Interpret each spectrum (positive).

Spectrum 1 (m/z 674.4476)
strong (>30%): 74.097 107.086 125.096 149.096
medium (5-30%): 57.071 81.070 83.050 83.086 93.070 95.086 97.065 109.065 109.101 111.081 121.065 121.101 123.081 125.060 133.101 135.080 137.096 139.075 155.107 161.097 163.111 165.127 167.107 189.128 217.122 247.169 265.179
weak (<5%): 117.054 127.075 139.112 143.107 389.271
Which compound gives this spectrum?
The ion is C35H64NO11+. Class: Fatty Acyls. Confidence 0.99. Eluted at 11.2 min.
Peak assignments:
- 265.179 C16H25O3+
- 247.169 C16H23O2+
- 217.122 C14H17O2+
- 189.128 C13H17O+
- 167.107 C10H15O2+
- 165.127 C11H17O+
- 163.111 C11H15O+
- 161.097 C11H13O+
- 155.107 C9H15O2+
- 149.096 C10H13O+
- 143.107 C8H15O2+
- 139.112 C9H15O+
- 139.075 C8H11O2+
- 137.096 C9H13O+
- 135.080 C9H11O+
- 133.101 C10H13+
- 127.075 C7H11O2+
- 125.096 C8H13O+
- 125.060 C7H9O2+
- 123.081 C8H11O+
- 121.101 C9H13+
- 121.065 C8H9O+
- 117.054 C5H9O3+
- 111.081 C7H11O+
- 109.101 C8H13+
- 109.065 C7H9O+
- 107.086 C8H11+
- 97.065 C6H9O+
- 95.086 C7H11+
- 93.070 C7H9+
- 83.086 C6H11+
- 83.050 C5H7O+
- 81.070 C6H9+
- 57.071 C4H9+

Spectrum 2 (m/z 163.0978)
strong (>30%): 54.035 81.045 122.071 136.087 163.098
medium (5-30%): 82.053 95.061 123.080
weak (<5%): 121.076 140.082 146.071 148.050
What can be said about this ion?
The ion is C8H11N4+. Confidence 1.00. Eluted at 11.1 min.
Peak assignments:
- 163.098 C8H11N4+ precursor
- 136.087 C7H10N3+ loss of HCN
- 122.071 C6H8N3+ loss of C2H3N
- 95.061 C5H7N2+ loss of C3H4N2
- 81.045 C4H5N2+ loss of C4H6N2
- 54.035 C3H4N+ loss of C5H7N3

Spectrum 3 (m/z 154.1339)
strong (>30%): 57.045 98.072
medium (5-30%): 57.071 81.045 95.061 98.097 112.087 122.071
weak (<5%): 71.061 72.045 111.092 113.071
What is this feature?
C8H16N3+; most likely C8H15N3 as [M+H]+. No structure assigned. Confidence 0.94. Eluted at 11.2 min.
Peak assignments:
- 112.087 C5H10N3+ loss of C3H6
- 98.097 C6H12N+ loss of C2H4N2
- 98.072 C4H8N3+ loss of C4H8
- 95.061 C5H7N2+ loss of C3H9N
- 81.045 C4H5N2+ loss of C4H11N
- 57.071 C4H9+ loss of C4H7N3
- 57.045 C2H5N2+ loss of C6H11N

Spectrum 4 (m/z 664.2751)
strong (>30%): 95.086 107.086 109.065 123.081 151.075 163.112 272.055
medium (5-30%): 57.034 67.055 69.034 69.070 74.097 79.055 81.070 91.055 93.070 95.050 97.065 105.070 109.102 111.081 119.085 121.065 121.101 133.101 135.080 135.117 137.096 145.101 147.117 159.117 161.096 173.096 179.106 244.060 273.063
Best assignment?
The ion is C36H42NO11+. Confidence 0.93. Eluted at 11.3 min.
Peak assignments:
- 272.055 C14H10NO5+
- 244.060 C13H10NO4+
- 179.106 C11H15O2+
- 173.096 C12H13O+
- 163.112 C11H15O+
- 161.096 C11H13O+
- 159.117 C12H15+
- 151.075 C9H11O2+
- 147.117 C11H15+
- 145.101 C11H13+
- 137.096 C9H13O+
- 135.117 C10H15+
- 135.080 C9H11O+
- 133.101 C10H13+
- 123.081 C8H11O+
- 121.101 C9H13+
- 121.065 C8H9O+
- 119.085 C9H11+
- 111.081 C7H11O+
- 109.102 C8H13+
- 109.065 C7H9O+
- 107.086 C8H11+
- 105.070 C8H9+
- 97.065 C6H9O+
- 95.086 C7H11+
- 95.050 C6H7O+
- 93.070 C7H9+
- 91.055 C7H7+
- 81.070 C6H9+
- 79.055 C6H7+
- 74.097 C4H12N+
- 69.070 C5H9+
- 69.034 C4H5O+
- 67.055 C5H7+
- 57.034 C3H5O+

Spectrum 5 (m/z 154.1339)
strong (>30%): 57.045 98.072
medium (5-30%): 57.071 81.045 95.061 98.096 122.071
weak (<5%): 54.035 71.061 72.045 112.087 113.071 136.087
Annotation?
C8H16N3+; most likely C8H15N3 as [M+H]+. No structure assigned. Confidence 0.94. Eluted at 11.3 min.
Peak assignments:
- 112.087 C5H10N3+ loss of C3H6
- 98.096 C6H12N+ loss of C2H4N2
- 98.072 C4H8N3+ loss of C4H8
- 95.061 C5H7N2+ loss of C3H9N
- 81.045 C4H5N2+ loss of C4H11N
- 71.061 C3H7N2+ loss of C5H9N
- 57.071 C4H9+ loss of C4H7N3
- 57.045 C2H5N2+ loss of C6H11N

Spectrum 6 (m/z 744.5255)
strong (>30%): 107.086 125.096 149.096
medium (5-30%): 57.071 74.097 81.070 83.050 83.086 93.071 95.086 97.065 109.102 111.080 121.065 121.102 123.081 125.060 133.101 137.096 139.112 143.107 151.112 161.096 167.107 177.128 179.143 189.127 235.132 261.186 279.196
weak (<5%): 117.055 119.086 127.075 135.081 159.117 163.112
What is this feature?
The ion is C40H74NO11+. Confidence 0.97. Eluted at 11.4 min.
Peak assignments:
- 279.196 C17H27O3+
- 261.186 C17H25O2+
- 235.132 C14H19O3+
- 189.127 C13H17O+
- 179.143 C12H19O+
- 177.128 C12H17O+
- 167.107 C10H15O2+
- 163.112 C11H15O+
- 161.096 C11H13O+
- 159.117 C12H15+
- 151.112 C10H15O+
- 149.096 C10H13O+
- 143.107 C8H15O2+
- 139.112 C9H15O+
- 137.096 C9H13O+
- 135.081 C9H11O+
- 133.101 C10H13+
- 127.075 C7H11O2+
- 125.096 C8H13O+
- 125.060 C7H9O2+
- 123.081 C8H11O+
- 121.102 C9H13+
- 121.065 C8H9O+
- 119.086 C9H11+
- 117.055 C5H9O3+
- 111.080 C7H11O+
- 109.102 C8H13+
- 107.086 C8H11+
- 97.065 C6H9O+
- 95.086 C7H11+
- 93.071 C7H9+
- 83.086 C6H11+
- 83.050 C5H7O+
- 81.070 C6H9+
- 57.071 C4H9+

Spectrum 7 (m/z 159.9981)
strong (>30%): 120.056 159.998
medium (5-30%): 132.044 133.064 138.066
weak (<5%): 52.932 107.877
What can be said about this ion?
Unknown. Eluted at 11.4 min.

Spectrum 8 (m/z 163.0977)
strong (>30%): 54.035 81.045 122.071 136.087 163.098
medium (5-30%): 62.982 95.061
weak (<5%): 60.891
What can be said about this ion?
The ion is C8H11N4+. Confidence 1.00. Eluted at 11.5 min.
Peak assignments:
- 163.098 C8H11N4+ precursor
- 136.087 C7H10N3+ loss of HCN
- 122.071 C6H8N3+ loss of C2H3N
- 95.061 C5H7N2+ loss of C3H4N2
- 81.045 C4H5N2+ loss of C4H6N2
- 54.035 C3H4N+ loss of C5H7N3

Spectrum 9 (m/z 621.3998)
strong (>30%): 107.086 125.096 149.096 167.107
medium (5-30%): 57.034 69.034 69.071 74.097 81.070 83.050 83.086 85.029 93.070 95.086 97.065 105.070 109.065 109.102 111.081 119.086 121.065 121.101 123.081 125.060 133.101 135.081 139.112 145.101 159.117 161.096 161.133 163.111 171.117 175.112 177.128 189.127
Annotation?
The ion is C35H57O9+. Confidence 0.92. Eluted at 11.1 min.
Peak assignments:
- 189.127 C13H17O+
- 177.128 C12H17O+
- 175.112 C12H15O+
- 171.117 C13H15+
- 167.107 C10H15O2+
- 163.111 C11H15O+
- 161.133 C12H17+
- 161.096 C11H13O+
- 159.117 C12H15+
- 149.096 C10H13O+
- 145.101 C11H13+
- 139.112 C9H15O+
- 135.081 C9H11O+
- 133.101 C10H13+
- 125.096 C8H13O+
- 125.060 C7H9O2+
- 123.081 C8H11O+
- 121.101 C9H13+
- 121.065 C8H9O+
- 119.086 C9H11+
- 111.081 C7H11O+
- 109.102 C8H13+
- 109.065 C7H9O+
- 107.086 C8H11+
- 105.070 C8H9+
- 97.065 C6H9O+
- 95.086 C7H11+
- 93.070 C7H9+
- 85.029 C4H5O2+
- 83.086 C6H11+
- 83.050 C5H7O+
- 81.070 C6H9+
- 69.071 C5H9+
- 69.034 C4H5O+
- 57.034 C3H5O+

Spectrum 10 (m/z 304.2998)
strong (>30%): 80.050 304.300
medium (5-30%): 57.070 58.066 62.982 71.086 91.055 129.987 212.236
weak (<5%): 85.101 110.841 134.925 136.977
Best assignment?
Cetylpyridinium, CCCCCCCCCCCCCCCC[n+]1ccccc1 or a close isomer (C21H38N, [M]+). Class: Pyridines and derivatives. Confidence 0.92. Eluted at 11.4 min.
Candidates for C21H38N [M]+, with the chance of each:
- Cetylpyridinium, CCCCCCCCCCCCCCCC[n+]1ccccc1, p=92%
- none of these, p=8%
Peak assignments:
- 304.300 C21H38N+ precursor
- 91.055 C7H7+
- 85.101 C6H13+
- 80.050 C5H6N+
- 71.086 C5H11+
- 58.066 C3H8N+
- 57.070 C4H9+

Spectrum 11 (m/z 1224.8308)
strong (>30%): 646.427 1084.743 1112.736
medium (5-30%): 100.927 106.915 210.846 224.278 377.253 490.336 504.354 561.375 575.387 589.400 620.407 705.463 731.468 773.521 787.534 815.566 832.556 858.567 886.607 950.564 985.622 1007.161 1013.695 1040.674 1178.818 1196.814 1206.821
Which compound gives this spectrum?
C62H111N11NaO12+; most likely C62H111N11O12 as [M+Na]+. No structure assigned. Confidence 0.95. Eluted at 11.3 min.
Peak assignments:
- 1206.821 C62H109N11NaO11+ loss of H2O
- 1196.814 C61H109N10NaO12+•
- 1040.674 C52H91N9NaO11+ loss of C10H20N2O
- 950.564 C42H77N11NaO12+

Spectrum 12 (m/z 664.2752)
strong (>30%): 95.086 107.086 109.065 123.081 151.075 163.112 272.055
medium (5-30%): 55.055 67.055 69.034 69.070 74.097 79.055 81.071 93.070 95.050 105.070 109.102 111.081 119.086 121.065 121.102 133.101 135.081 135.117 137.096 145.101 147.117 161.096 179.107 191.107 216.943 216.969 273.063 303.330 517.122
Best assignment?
The ion is C36H42NO11+. Confidence 0.93. Eluted at 11.4 min.
Peak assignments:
- 273.063 C14H11NO5+•
- 272.055 C14H10NO5+
- 191.107 C12H15O2+
- 179.107 C11H15O2+
- 163.112 C11H15O+
- 161.096 C11H13O+
- 151.075 C9H11O2+
- 147.117 C11H15+
- 145.101 C11H13+
- 137.096 C9H13O+
- 135.117 C10H15+
- 135.081 C9H11O+
- 133.101 C10H13+
- 123.081 C8H11O+
- 121.102 C9H13+
- 121.065 C8H9O+
- 119.086 C9H11+
- 111.081 C7H11O+
- 109.102 C8H13+
- 109.065 C7H9O+
- 107.086 C8H11+
- 105.070 C8H9+
- 95.086 C7H11+
- 95.050 C6H7O+
- 93.070 C7H9+
- 81.071 C6H9+
- 79.055 C6H7+
- 74.097 C4H12N+
- 69.070 C5H9+
- 69.034 C4H5O+
- 67.055 C5H7+
- 55.055 C4H7+

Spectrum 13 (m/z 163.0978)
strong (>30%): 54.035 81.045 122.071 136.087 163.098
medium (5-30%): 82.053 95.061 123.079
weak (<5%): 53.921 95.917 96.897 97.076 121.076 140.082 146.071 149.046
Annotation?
The ion is C8H11N4+. Confidence 1.00. Eluted at 11.3 min.
Peak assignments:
- 163.098 C8H11N4+ precursor
- 136.087 C7H10N3+ loss of HCN
- 122.071 C6H8N3+ loss of C2H3N
- 95.061 C5H7N2+ loss of C3H4N2
- 81.045 C4H5N2+ loss of C4H6N2
- 54.035 C3H4N+ loss of C5H7N3

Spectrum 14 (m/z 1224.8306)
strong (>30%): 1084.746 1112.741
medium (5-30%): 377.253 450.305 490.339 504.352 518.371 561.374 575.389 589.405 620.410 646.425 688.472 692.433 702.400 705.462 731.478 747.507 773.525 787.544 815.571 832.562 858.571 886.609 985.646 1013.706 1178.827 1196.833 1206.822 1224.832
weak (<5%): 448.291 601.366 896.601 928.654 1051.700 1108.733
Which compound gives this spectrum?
C62H111N11NaO12+; most likely C62H111N11O12 as [M+Na]+. No structure assigned. Confidence 0.98. Eluted at 11.2 min.
Peak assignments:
- 1224.832 C62H111N11NaO12+ precursor
- 1206.822 C62H109N11NaO11+ loss of H2O
- 1178.827 C61H109N11NaO10+ loss of CH2O2
- 1112.741 C55H99N11NaO11+ loss of C7H12O
- 1084.746 C54H99N11NaO10+ loss of C8H12O2

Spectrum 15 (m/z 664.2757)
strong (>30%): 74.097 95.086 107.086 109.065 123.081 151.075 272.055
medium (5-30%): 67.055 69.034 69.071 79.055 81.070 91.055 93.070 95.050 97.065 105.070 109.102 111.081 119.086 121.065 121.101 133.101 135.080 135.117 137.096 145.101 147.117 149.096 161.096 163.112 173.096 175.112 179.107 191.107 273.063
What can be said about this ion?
The ion is C36H42NO11+. Confidence 0.93. Eluted at 11.1 min.
Peak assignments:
- 272.055 C14H10NO5+
- 191.107 C12H15O2+
- 179.107 C11H15O2+
- 175.112 C12H15O+
- 173.096 C12H13O+
- 163.112 C11H15O+
- 161.096 C11H13O+
- 151.075 C9H11O2+
- 149.096 C10H13O+
- 147.117 C11H15+
- 145.101 C11H13+
- 137.096 C9H13O+
- 135.117 C10H15+
- 135.080 C9H11O+
- 133.101 C10H13+
- 123.081 C8H11O+
- 121.101 C9H13+
- 121.065 C8H9O+
- 119.086 C9H11+
- 111.081 C7H11O+
- 109.102 C8H13+
- 109.065 C7H9O+
- 107.086 C8H11+
- 105.070 C8H9+
- 97.065 C6H9O+
- 95.086 C7H11+
- 95.050 C6H7O+
- 93.070 C7H9+
- 91.055 C7H7+
- 81.070 C6H9+
- 79.055 C6H7+
- 74.097 C4H12N+
- 69.071 C5H9+
- 69.034 C4H5O+
- 67.055 C5H7+

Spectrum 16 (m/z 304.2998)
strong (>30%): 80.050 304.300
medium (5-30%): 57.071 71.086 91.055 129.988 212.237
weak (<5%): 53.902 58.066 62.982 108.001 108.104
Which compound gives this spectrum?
Cetylpyridinium, CCCCCCCCCCCCCCCC[n+]1ccccc1 or a close isomer (C21H38N, [M]+). Class: Pyridines and derivatives. Confidence 0.91. Eluted at 11.5 min.
Candidates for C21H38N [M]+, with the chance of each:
- Cetylpyridinium, CCCCCCCCCCCCCCCC[n+]1ccccc1, p=91%
- none of these, p=9%
Peak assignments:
- 304.300 C21H38N+ precursor
- 212.237 C14H30N+ loss of C7H8
- 91.055 C7H7+
- 80.050 C5H6N+
- 71.086 C5H11+
- 58.066 C3H8N+
- 57.071 C4H9+

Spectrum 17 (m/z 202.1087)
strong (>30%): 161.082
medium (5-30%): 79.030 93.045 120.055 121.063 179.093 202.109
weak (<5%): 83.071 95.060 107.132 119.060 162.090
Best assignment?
The ion is C10H12N5+. Confidence 0.99. Eluted at 11.3 min.
Peak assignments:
- 202.109 C10H12N5+ precursor
- 161.082 C8H9N4+ loss of C2H3N
- 120.055 C6H6N3+ loss of C4H6N2
- 119.060 C7H7N2+ loss of C3H5N3
- 95.060 C5H7N2+ loss of C5H5N3
- 93.045 C5H5N2+ loss of C5H7N3
- 79.030 C4H3N2+ loss of C6H9N3

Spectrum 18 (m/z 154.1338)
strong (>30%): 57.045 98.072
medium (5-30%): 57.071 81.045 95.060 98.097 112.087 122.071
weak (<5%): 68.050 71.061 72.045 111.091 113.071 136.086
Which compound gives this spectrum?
C8H16N3+; most likely C8H15N3 as [M+H]+. No structure assigned. Confidence 0.94. Eluted at 11.1 min.
Peak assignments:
- 112.087 C5H10N3+ loss of C3H6
- 98.097 C6H12N+ loss of C2H4N2
- 98.072 C4H8N3+ loss of C4H8
- 95.060 C5H7N2+ loss of C3H9N
- 81.045 C4H5N2+ loss of C4H11N
- 57.071 C4H9+ loss of C4H7N3
- 57.045 C2H5N2+ loss of C6H11N

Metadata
Acquired on: Q Exactive HF
Preparation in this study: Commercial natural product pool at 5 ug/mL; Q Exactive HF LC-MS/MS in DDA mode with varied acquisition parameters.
Method: DDA, NCE 40
Dose: 5 ug/mL
Material: commercial natural products pool
Title: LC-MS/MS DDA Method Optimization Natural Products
